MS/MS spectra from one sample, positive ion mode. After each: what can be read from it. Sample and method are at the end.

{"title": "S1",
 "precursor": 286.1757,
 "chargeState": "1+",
 "data": [[86.0964, 0.225, "C5H12N+"], [89.0567, 0.038], [116.0704, 1.000, "C5H10NO2+"], [117.0750, 0.081], [129.1024, 0.234, "C6H13N2O+"], [130.0665, 0.063], [133.0858, 0.051, "C6H13O3+"], [143.0764, 0.039], [143.1172, 0.468, "C7H15N2O+"], [144.1200, 0.042], [157.0978, 0.156, "C7H13N2O2+"], [158.0991, 0.055], [171.1155, 0.185], [239.1583, 0.075], [267.0899, 0.047], [267.1396, 0.074], [284.0843, 0.048], [286.1754, 0.083, "C13H24N3O4+ (precursor)"]]}
ID: Likely formula C13H23N3O4 ([M+H]+, ion C13H24N3O4+). RT = 2.3 min.
Candidates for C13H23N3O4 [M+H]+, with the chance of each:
0.50 Gly-Ile-Pro, CCC(C)C(NC(=O)CN)C(=O)N1CCCC1C(=O)O
0.07 Gly-Leu-Pro, CC(C)CC(NC(=O)CN)C(=O)N1CCCC1C(=O)O
0.43 something else

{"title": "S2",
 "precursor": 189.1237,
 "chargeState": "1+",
 "data": [[75.0543, 0.058], [86.0970, 0.404, "C5H12N+"], [87.1020, 0.038], [118.0858, 0.114], [132.1027, 0.562, "C6H14NO2+ (C2H3NO lost)"], [133.1077, 0.071], [143.1187, 1.000, "C7H15N2O+ (CH2O2 lost)"], [144.1222, 0.051], [152.1111, 0.045], [171.1138, 0.156, "C8H15N2O2+ (H2O lost)"], [189.1259, 0.448]]}
ID: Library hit: Gly-Leu; C8H16N2O3; [M+H]+; CC(C)CC(NC(=O)CN)C(=O)O. No standard was run, so an isomer is possible. RT = 0.8 min

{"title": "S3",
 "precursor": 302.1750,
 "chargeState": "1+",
 "data": [[84.0450, 0.052, "C4H6NO+"], [86.0975, 0.107], [112.0745, 0.147], [119.0811, 0.055], [130.0470, 0.054], [131.0497, 0.541, "C9H7O+"], [138.0910, 0.218, "C8H12NO+"], [139.0981, 0.055], [148.0754, 0.091, "C9H10NO+"], [149.0597, 0.354, "C9H9O2+"], [153.1132, 0.086], [154.1227, 0.061, "C9H16NO+"], [169.1010, 0.059, "C13H13+"], [171.0898, 0.057], [203.0189, 0.053], [249.1863, 0.155], [291.1659, 0.058], [302.1738, 1.000, "C18H24NO3+ (precursor)"]]}
ID: Composition C18H24NO3+; not identified further. RT = 4.2 min.
Candidates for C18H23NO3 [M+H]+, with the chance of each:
0.11 O=C(C=CCCCc1ccc2c(c1)OCO2)N1CCCCC1 (in silico)
0.89 something else

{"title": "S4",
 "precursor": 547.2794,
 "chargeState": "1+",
 "data": [[89.0605, 0.047], [133.0866, 0.086], [171.0430, 0.035], [177.1128, 0.045], [189.0550, 0.213, "C11H9O3+"], [190.0593, 0.030], [274.1442, 1.000, "C16H20NO3+"], [275.1475, 0.155]]}
ID: Composition C32H39N2O6+; not identified further. RT = 3.9 min

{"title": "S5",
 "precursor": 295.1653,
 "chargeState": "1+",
 "data": [[84.0791, 0.055], [86.0965, 0.520, "C5H12N+"], [100.0766, 0.113, "C5H10NO+"], [130.0848, 0.075], [136.0754, 1.000, "C8H10NO+"], [137.0719, 0.057, "C7H9N2O+"], [144.0802, 0.058, "C10H10N+"], [147.0943, 0.064], [165.0534, 0.066], [166.0938, 0.076], [166.1205, 0.088], [211.1412, 0.098], [212.1425, 0.058], [237.1305, 0.067], [244.1668, 0.125], [249.1600, 0.077, "C14H21N2O2+ (CH2O2 lost)"], [272.0898, 0.057], [295.1663, 0.254, "C15H23N2O4+ (precursor)"]]}
ID: Likely formula C15H22N2O4 ([M+H]+, ion C15H23N2O4+). RT = 2.3 min.
Candidates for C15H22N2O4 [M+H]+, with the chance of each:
0.14 H-Tyr-Ile-OH, CCC(C)C(NC(=O)C(N)Cc1ccc(O)cc1)C(=O)O
0.08 H-Tyr-Leu-OH, CC(C)CC(NC(=O)C(N)Cc1ccc(O)cc1)C(=O)O
0.07 H-Leu-Tyr-OH, CC(C)CC(N)C(=O)NC(Cc1ccc(O)cc1)C(=O)O
0.71 something else

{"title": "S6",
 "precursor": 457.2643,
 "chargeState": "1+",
 "data": [[86.0979, 0.031], [87.0443, 1.000, "C4H7O2+"], [88.0484, 0.062], [89.0594, 0.197, "C4H9O2+"], [115.0742, 0.036], [131.0713, 0.038], [133.0856, 0.234, "C6H13O3+"], [177.1125, 0.130, "C8H17O4+"], [219.1216, 0.106], [221.1418, 0.054], [229.1575, 0.030], [457.2647, 0.098, "C20H41O11+ (precursor)"]]}
ID: Composition C20H41O11+; not identified further. RT = 3.0 min

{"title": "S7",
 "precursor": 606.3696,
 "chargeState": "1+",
 "data": [[87.0441, 0.416, "C4H7O2+"], [88.0486, 0.027], [89.0602, 0.101, "C4H9O2+"], [131.0703, 0.016], [133.0859, 0.142, "C6H13O3+"], [175.0936, 0.022], [177.1132, 0.061], [219.1225, 0.046, "C10H19O5+"], [263.1511, 0.028], [291.1657, 0.015], [307.1732, 0.020], [589.3437, 0.293, "C26H53O14+ (NH3 lost)"], [590.3463, 0.080], [591.3546, 0.020], [592.3283, 0.019], [603.3243, 0.027], [604.3145, 0.019], [606.3696, 1.000, "C26H56NO14+ (precursor)"]]}
ID: Likely formula C26H52O14 ([M+NH4]+, ion C26H56NO14+). RT = 3.3 min.
Candidates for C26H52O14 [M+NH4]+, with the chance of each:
0.18 CC(=O)OCCOCCOCCOCCOCCOCCOCCOCCOCCOCCOCCOCCO (in silico)
0.04 COC(=O)CCOCCOCCOCCOCCOCCOCCOCCOCCOCCOCCOCCO
0.78 something else

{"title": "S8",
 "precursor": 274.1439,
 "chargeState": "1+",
 "data": [[86.0970, 0.027, "C5H12N+"], [112.0763, 0.026, "C6H10NO+"], [115.0547, 0.053, "C9H7+"], [123.0429, 0.055], [133.0648, 0.032, "C9H9O+"], [143.0491, 0.035, "C10H7O+"], [147.0446, 0.040, "C9H7O2+"], [151.0999, 0.016], [152.1072, 0.024, "C9H14NO+"], [161.0599, 0.081, "C10H9O2+"], [171.0450, 0.042, "C11H7O2+"], [189.0546, 0.382, "C11H9O3+ (C5H11N lost)"], [190.0585, 0.043], [274.1440, 1.000, "C16H20NO3+ (precursor)"]]}
ID: Composition C16H20NO3+; not identified further. RT = 3.9 min

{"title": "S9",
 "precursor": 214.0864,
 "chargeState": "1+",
 "data": [[154.0649, 0.442, "C11H8N+ (C2H4O2 lost)"], [155.0693, 0.061], [166.0663, 0.032], [167.0735, 0.255, "C12H9N+•"], [168.0813, 1.000, "C12H10N+ (CH2O2 lost)"], [169.0852, 0.290], [170.0940, 0.083], [172.0757, 0.070, "C11H10NO+ (C2H2O lost)"], [196.0756, 0.085, "C13H10NO+ (H2O lost)"], [214.0859, 0.860, "C13H12NO2+ (precursor)"]]}
ID: Likely formula C13H11NO2 ([M+H]+, ion C13H12NO2+). RT = 2.2 min.
Candidates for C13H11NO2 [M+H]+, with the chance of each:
0.07 5-(1H-indol-3-yl)penta-2,4-dienoic acid, O=C(O)C=CC=Cc1c[nH]c2ccccc12
0.05 2-(3H-pyrrolo[1,2-a]indol-3-yl)acetic acid, O=C(O)CC1C=Cn2c1cc1ccccc12
0.88 something else

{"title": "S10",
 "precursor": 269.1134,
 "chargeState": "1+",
 "data": [[84.0815, 0.044, "C5H10N+"], [119.0727, 0.044], [130.0862, 0.066, "C6H12NO2+"], [134.0967, 0.765, "C9H12N+"], [135.0990, 0.099], [160.0777, 0.087], [161.1081, 0.331, "C10H13N2+"], [177.0051, 0.059], [178.0865, 1.000, "C10H12NO2+ (C2H5NO3 lost)"], [179.0899, 0.155], [179.1210, 0.052], [197.1309, 0.213], [205.0973, 0.820, "C11H13N2O2+ (CH2O2 + H2O lost)"], [206.1013, 0.183], [223.1099, 0.307], [224.1122, 0.067], [251.1008, 0.052], [269.1148, 0.655, "C12H17N2O5+ (precursor)"]]}
ID: Likely formula C12H16N2O5 ([M+H]+, ion C12H17N2O5+). RT = 2.2 min.
Candidates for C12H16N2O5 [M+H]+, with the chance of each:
0.18 NC(CCCCn1c(C=O)ccc1C(=O)O)C(=O)O (in silico)
0.82 something else

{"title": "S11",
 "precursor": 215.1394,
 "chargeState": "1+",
 "data": [[116.0705, 1.000, "C5H10NO2+ (C5H9NO lost)"], [215.1398, 0.717, "C10H19N2O3+ (precursor)"]]}
ID: Likely formula C10H18N2O3 ([M+H]+, ion C10H19N2O3+). RT = 0.7 min.
Candidates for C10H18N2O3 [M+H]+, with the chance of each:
0.17 Valylproline, CC(C)C(N)C(=O)N1CCCC1C(=O)O
0.83 something else

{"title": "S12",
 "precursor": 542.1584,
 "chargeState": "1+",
 "data": [[195.0126, 0.086], [275.1404, 0.215], [300.0390, 0.115], [314.0482, 0.539], [316.0629, 0.205], [342.0389, 0.217], [344.0554, 0.259], [360.0577, 0.146], [387.0624, 0.291, "C21H11N2O6+"], [388.0495, 1.000, "C16H8F2N5O5+"], [389.0526, 0.154], [390.0501, 0.104], [405.0757, 0.808], [406.0673, 0.086], [524.1478, 0.131, "C24H20F2N7O5+ (H2O lost)"], [525.1405, 0.088], [539.2657, 0.220], [542.1602, 0.920, "C24H22F2N7O6+ (precursor)"]]}
ID: Best formula C24H21F2N7O6 as [M+H]+; not identified further. RT = 2.8 min

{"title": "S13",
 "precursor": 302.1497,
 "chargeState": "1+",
 "data": [[114.0546, 0.145], [115.0543, 0.066], [116.0690, 0.146], [130.0659, 0.152], [132.0808, 0.341, "C9H10N+"], [142.0665, 0.083], [142.1260, 0.054], [144.0806, 0.113, "C10H10N+"], [159.0919, 1.000, "C10H11N2+"], [160.0964, 0.133], [170.0605, 0.130, "C11H8NO+"], [171.0758, 0.080], [203.0830, 0.067], [257.1277, 0.068, "C15H17N2O2+ (CH3NO lost)"], [285.1232, 0.900, "C16H17N2O3+ (NH3 lost)"], [286.1302, 0.149], [287.1373, 0.046], [302.1492, 0.512, "C16H20N3O3+ (precursor)"]]}
ID: [M+H]+ of C16H19N3O3. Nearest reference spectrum trp-pro, C(=O)(O)C1CCCN1C(=O)C(N)Cc1c[nH]c2ccccc12; the fit is partial, so an isomer is as likely. RT = 2.6 min

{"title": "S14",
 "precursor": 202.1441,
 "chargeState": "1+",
 "data": [[84.0809, 0.030], [85.0886, 0.031], [86.0969, 0.196, "C5H12N+"], [156.1381, 1.000, "C9H18NO+ (CH2O2 lost)"], [157.1404, 0.072], [158.1199, 0.036], [202.1435, 0.620, "C10H20NO3+ (precursor)"]]}
ID: Likely formula C10H19NO3 ([M+H]+, ion C10H20NO3+). RT = 0.6 min.
Candidates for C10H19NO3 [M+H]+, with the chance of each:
0.08 CC(=O)C(C)NC(CC(C)C)C(=O)O (in silico)
0.07 CCC(C)C(NC(C)C(C)=O)C(=O)O (in silico)
0.85 something else

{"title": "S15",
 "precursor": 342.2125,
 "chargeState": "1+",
 "data": [[86.0996, 0.075], [87.0438, 1.000, "C4H7O2+"], [88.0486, 0.055], [89.0590, 0.199, "C4H9O2+"], [103.0758, 0.033], [116.0706, 0.054], [130.0479, 0.041], [133.0865, 0.077, "C6H13O3+"], [147.1009, 0.047, "C7H15O3+"], [177.1117, 0.144, "C8H17O4+"], [186.1487, 0.042, "C10H20NO2+"], [199.1827, 0.031], [227.1743, 0.069], [297.1103, 0.034], [324.1620, 0.033], [325.1878, 0.229], [326.1914, 0.073], [340.1940, 0.057]]}
ID: Likely formula C14H28O8 ([M+NH4]+, ion C14H32NO8+). RT = 2.7 min.
Candidates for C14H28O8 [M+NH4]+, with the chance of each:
0.07 formylmethyl hexaethylene glycol, O=CCOCCOCCOCCOCCOCCOCCO
0.04 1,4,7,10,13,16-hexaoxacycloicosane-18,19-diol, OC1COCCOCCOCCOCCOCCOCC1O
0.03 CC(=O)OCCOCCOCCOCCOCCOCCO (in silico)
0.86 something else

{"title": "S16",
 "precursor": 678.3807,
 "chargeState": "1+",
 "data": [[141.1031, 0.080, "C7H13N2O+"], [167.1151, 0.021], [169.0970, 0.156, "C8H13N2O2+"], [195.1129, 0.036, "C10H15N2O2+"], [213.1256, 0.022], [217.1175, 0.200, "C9H17N2O4+"], [266.1496, 0.122, "C13H20N3O3+"], [267.1556, 0.024], [294.1810, 0.026, "C15H24N3O3+"], [314.1710, 0.614, "C14H24N3O5+"], [315.1765, 0.081], [337.2276, 0.061, "C22H29N2O+"], [365.2195, 0.065, "C18H29N4O4+"], [389.1844, 0.018], [607.3492, 0.048], [676.3183, 0.023], [678.3818, 1.000, "C32H52N7O9+ (precursor)"]]}
ID: Likely formula C32H51N7O9 ([M+H]+, ion C32H52N7O9+). RT = 2.5 min.
Candidates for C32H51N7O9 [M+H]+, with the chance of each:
0.20 CC(N)C(=O)N1CCCC1C(=O)N1CCCC1C(=O)NC(C(=O)N1CCCC1C(=O)N1CCCC1C(=O)NC(C(=O)O)C(C)O)C(C)C (in silico)
0.80 something else

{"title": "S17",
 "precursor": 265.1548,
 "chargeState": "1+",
 "data": [[89.0614, 0.042], [110.0869, 0.051], [120.0141, 0.045], [120.0812, 1.000, "C8H10N+"], [121.0839, 0.114], [129.1068, 0.074], [136.0779, 0.062], [146.0434, 0.048], [163.0730, 0.045], [178.0630, 0.042], [187.0659, 0.040], [188.8577, 0.040], [212.0653, 0.046], [220.1395, 0.052], [235.0673, 0.043], [238.1136, 0.042], [251.1438, 0.042], [265.1554, 0.454, "C14H21N2O3+ (precursor)"]]}
ID: Likely formula C14H20N2O3 ([M+H]+, ion C14H21N2O3+). RT = 2.2 min.
Candidates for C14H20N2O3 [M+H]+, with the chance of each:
0.14 Phenylalanylvaline, CC(C)C(NC(=O)C(N)Cc1ccccc1)C(=O)O
0.86 something else

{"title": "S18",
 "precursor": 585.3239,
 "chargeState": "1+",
 "data": [[86.0973, 0.080, "C5H12N+"], [132.1040, 0.052], [171.1120, 0.111, "C8H15N2O2+"], [183.1501, 0.035], [187.0693, 0.087], [209.0942, 0.064], [216.1015, 0.042, "C13H14NO2+"], [217.0886, 0.042], [227.1012, 0.068], [228.1355, 0.207], [229.1540, 1.000, "C11H21N2O3+"], [230.1550, 0.181], [244.0904, 0.046], [323.1371, 0.033], [341.1921, 0.042], [357.1798, 0.119, "C17H27NO7+•"], [358.1750, 0.036], [585.3268, 0.820, "C26H45N6O9+ (precursor)"]]}
ID: Likely formula C26H44N6O9 ([M+H]+, ion C26H45N6O9+). RT = 2.7 min

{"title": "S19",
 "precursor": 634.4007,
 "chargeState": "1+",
 "data": [[81.0322, 0.081], [89.0619, 0.168], [115.0753, 1.000, "C6H11O2+"], [116.0786, 0.111], [124.0801, 0.108], [133.0852, 0.375, "C6H13O3+"], [134.0888, 0.090], [177.1125, 0.179, "C8H17O4+"], [178.1158, 0.069], [221.1525, 0.083], [243.1602, 0.089, "C13H23O4+"], [359.1417, 0.071], [409.2251, 0.066], [510.2301, 0.068], [514.2933, 0.072], [617.3730, 0.286, "C28H57O14+ (NH3 lost)"], [618.3666, 0.206], [634.3986, 0.952, "C28H60NO14+ (precursor)"]]}
ID: Composition C28H60NO14+; not identified further. RT = 3.8 min

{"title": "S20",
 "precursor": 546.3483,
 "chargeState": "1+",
 "data": [[89.0597, 0.359, "C4H9O2+"], [115.0755, 1.000, "C6H11O2+"], [121.0718, 0.057], [133.0839, 0.176], [137.0611, 0.066], [166.0894, 0.061], [166.9787, 0.059], [171.0782, 0.061], [177.1134, 0.123], [221.1394, 0.125, "C10H21O5+"], [247.1542, 0.124, "C12H23O5+"], [359.1765, 0.072], [397.2076, 0.062], [452.2525, 0.066], [529.3274, 0.338], [530.3276, 0.092], [544.2862, 0.054], [546.3469, 0.628, "C24H52NO12+ (precursor)"]]}
ID: Composition C24H52NO12+; not identified further. RT = 3.7 min

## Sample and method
Source: Homo sapiens
Instrument: maXis
Study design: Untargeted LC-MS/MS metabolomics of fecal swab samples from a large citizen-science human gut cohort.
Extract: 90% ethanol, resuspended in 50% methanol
Clinical group: unhealthy (not otherwise specified)
Material: feces
Study: AmericanGut3K dataset
